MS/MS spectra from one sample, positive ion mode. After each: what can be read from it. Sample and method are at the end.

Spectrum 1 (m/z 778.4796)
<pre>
87.0443:8 C4H7O2+
89.0598:49 C4H9O2+
99.0442:100 C5H7O2+
99.0805:7 C6H11O+
117.0548:12 C5H9O3+
133.0859:39 C6H13O3+
161.0806:4 C7H13O4+
177.1125:8 C8H17O4+
</pre>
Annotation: Likely formula C35H68O17 ([M+NH4]+, ion C35H72NO17+). RT 7.2 min.
Candidates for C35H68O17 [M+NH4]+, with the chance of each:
  C#CCOCCOCCOCCOCCOCCOCCOCCOCCOCCOCCOCCOCCOCCOCCOCCOCCO (16%)
  none of these (84%)

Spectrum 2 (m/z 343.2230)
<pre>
84.0809:14 C5H10N+
112.0757:10 C6H10NO+
197.1288:15 C10H17N2O2+ loss of C7H14O3
223.1443:12 C12H19N2O2+ loss of C5H12O3
225.1236:21 C11H17N2O3+ loss of C6H14O2
241.1547:19 C12H21N2O3+ loss of C5H10O2
293.1861:23 C16H25N2O3+ loss of CH6O2
311.1968:100 C16H27N2O4+ loss of CH4O
325.2123:19 C17H29N2O4+ loss of H2O
343.2240:13 precursor
</pre>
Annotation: Likely formula C17H30N2O5 ([M+H]+, ion C17H31N2O5+). Class: Carboxylic acids and derivatives. RT 8.4 min.

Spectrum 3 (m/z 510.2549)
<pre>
87.0442:100 C4H7O2+
101.0600:6 C5H9O2+
111.0441:13 C6H7O2+
149.0811:7 C6H13O4+
155.0704:52 C8H11O3+
173.0811:52 C8H13O4+
217.1074:77 C10H17O5+
303.1443:26 C14H23O7+
345.1550:7 C16H25O8+ loss of C6H15NO4
433.2067:7 C20H33O10+ loss of C2H7NO2
</pre>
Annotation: Likely formula C22H36O12 ([M+NH4]+, ion C22H40NO12+). Class: Carboxylic acids and derivatives. RT 7.4 min.

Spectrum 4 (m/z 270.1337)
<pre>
87.0442:33 C4H7O2+ loss of C9H13NO3
105.0336:11 C7H5O+ loss of C6H15NO4
149.0598:100 C9H9O2+ loss of C4H11NO3
</pre>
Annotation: Likely formula C13H16O5 ([M+NH4]+, ion C13H20NO5+). Class: Benzene and substituted derivatives. RT 8.0 min.

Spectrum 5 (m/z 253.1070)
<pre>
85.0649:4 C5H9O+ loss of C8H8O4
87.0442:34 C4H7O2+ loss of C9H10O3
105.0336:24 C7H5O+ loss of C6H12O4
149.0598:100 C9H9O2+ loss of C4H8O3
</pre>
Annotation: Likely formula C13H16O5 ([M+H]+, ion C13H17O5+). Class: Benzene and substituted derivatives. RT 8.0 min.
Candidates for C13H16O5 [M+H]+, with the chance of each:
  2-(2-acetyloxyethoxy)ethyl benzoate, CC(=O)OCCOCCOC(=O)c1ccccc1 (in silico) (17%)
  2-hydroxyethyl 2-(2-phenyl-1,3-dioxolan-2-yl)acetate, O=C(CC1(c2ccccc2)OCCO1)OCCO (5%)
  none of these (78%)

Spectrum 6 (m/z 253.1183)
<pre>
107.0857:5 C8H11+ loss of C4H6N2O4
133.1013:4 C10H13+ loss of C2H4N2O4
147.0553:21 C8H7N2O+ loss of C4H10O3
175.0504:100 C9H7N2O2+ loss of C3H10O2
175.1121:4
193.0610:50 C9H9N2O3+ loss of C3H8O
207.0766:61 C10H11N2O3+ loss of C2H6O
221.0925:29 C11H13N2O3+ loss of CH4O
235.1331:5
</pre>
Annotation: Likely formula C12H16N2O4 ([M+H]+, ion C12H17N2O4+). Class: Benzene and substituted derivatives. RT 7.0 min.

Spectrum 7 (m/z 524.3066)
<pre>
81.0701:6 C6H9+
87.0442:5 C4H7O2+
89.0599:26 C4H9O2+
99.0442:100 C5H7O2+
99.0805:5 C6H11O+
133.0861:33 C6H13O3+
231.1589:5 C12H23O4+
303.1805:15 C15H27O6+
357.1914:15
</pre>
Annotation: Likely formula C24H42O11 ([M+NH4]+, ion C24H46NO11+). Class: Organooxygen compounds. RT 8.4 min.

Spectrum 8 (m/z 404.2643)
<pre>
111.0441:28 C6H7O2+
128.0705:41 C6H10NO2+
135.1169:40 C10H15+
153.1275:52 C10H17O+
155.0705:28 C8H11O3+
170.1543:58 C10H20NO+
173.0807:18 C8H13O4+
188.1644:48 C10H22NO2+
298.2015:100 C16H28NO4+ loss of C4H10O3
342.2284:20 C18H32NO5+ loss of C2H6O2
</pre>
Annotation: The ion is C20H38NO7+. RT 7.6 min.

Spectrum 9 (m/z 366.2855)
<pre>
81.0702:15 C6H9+
97.0650:10 C6H9O+
99.0806:32 C6H11O+
101.0962:13 C6H13O+
115.0755:40 C6H11O2+
117.0912:20 C6H13O2+
157.1225:100 C9H17O2+
175.1334:8 C9H19O3+ loss of C9H21NO3
331.1914:8
349.2588:28 C18H37O6+ loss of NH3
</pre>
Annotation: Likely formula C18H36O6 ([M+NH4]+, ion C18H40NO6+). RT 8.4 min.

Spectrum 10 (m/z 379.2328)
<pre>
89.0599:44 C4H9O2+
107.0704:35 C4H11O3+
111.0441:30 C6H7O2+
145.1227:11 C8H17O2+
155.0705:100 C8H11O3+
163.1329:38 C8H19O3+
173.0811:61 C8H13O4+
199.0978:12
217.1071:74 C10H17O5+ loss of C8H18O3
261.1343:24 C12H21O6+ loss of C6H14O2
</pre>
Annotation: Likely formula C18H34O8 ([M+H]+, ion C18H35O8+). RT 7.9 min.
Candidates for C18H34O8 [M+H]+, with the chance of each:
  CCCCOCCOCCOC(=O)CCCCC(=O)OCCOCCO (in silico) (17%)
  CCCCOCCOCCOCCOCCOC(=O)CCCCC(=O)O (4%)
  none of these (79%)

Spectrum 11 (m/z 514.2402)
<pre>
87.0443:26 C4H7O2+
89.0599:48 C4H9O2+
133.0861:32 C6H13O3+
155.0704:53 C8H11O3+
173.0812:34 C8H13O4+
217.1075:82 C10H17O5+
219.0767:100 C11H11N2O3+
261.1338:22 C12H21O6+
281.1132:40 C13H17N2O5+
497.2132:32 C23H33N2O10+ loss of NH3
</pre>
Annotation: Tentative composition C23H36N3O10+. RT 7.4 min.

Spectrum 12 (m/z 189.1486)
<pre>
75.0444:69 C3H7O2+ loss of C7H14O
87.0806:7 C5H11O+ loss of C5H10O2
97.0650:70 C6H9O+ loss of C4H12O2
97.1013:12 C7H13+ loss of C3H8O3
115.0755:100 C6H11O2+ loss of C4H10O
115.1119:24 C7H15O+ loss of C3H6O2
119.0859:6 C9H11+ loss of CH10O3
133.1014:5
147.1167:5
189.1483:6 precursor
</pre>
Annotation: Likely formula C10H20O3 ([M+H]+, ion C10H21O3+). RT 7.5 min.

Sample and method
Source given for the study: environmental samples
Acquired on: Q Exactive
Setting: coral reef
Material: reef water dissolved organic matter
Study: Moorea2021 Diel PearlJam Recharge
Repository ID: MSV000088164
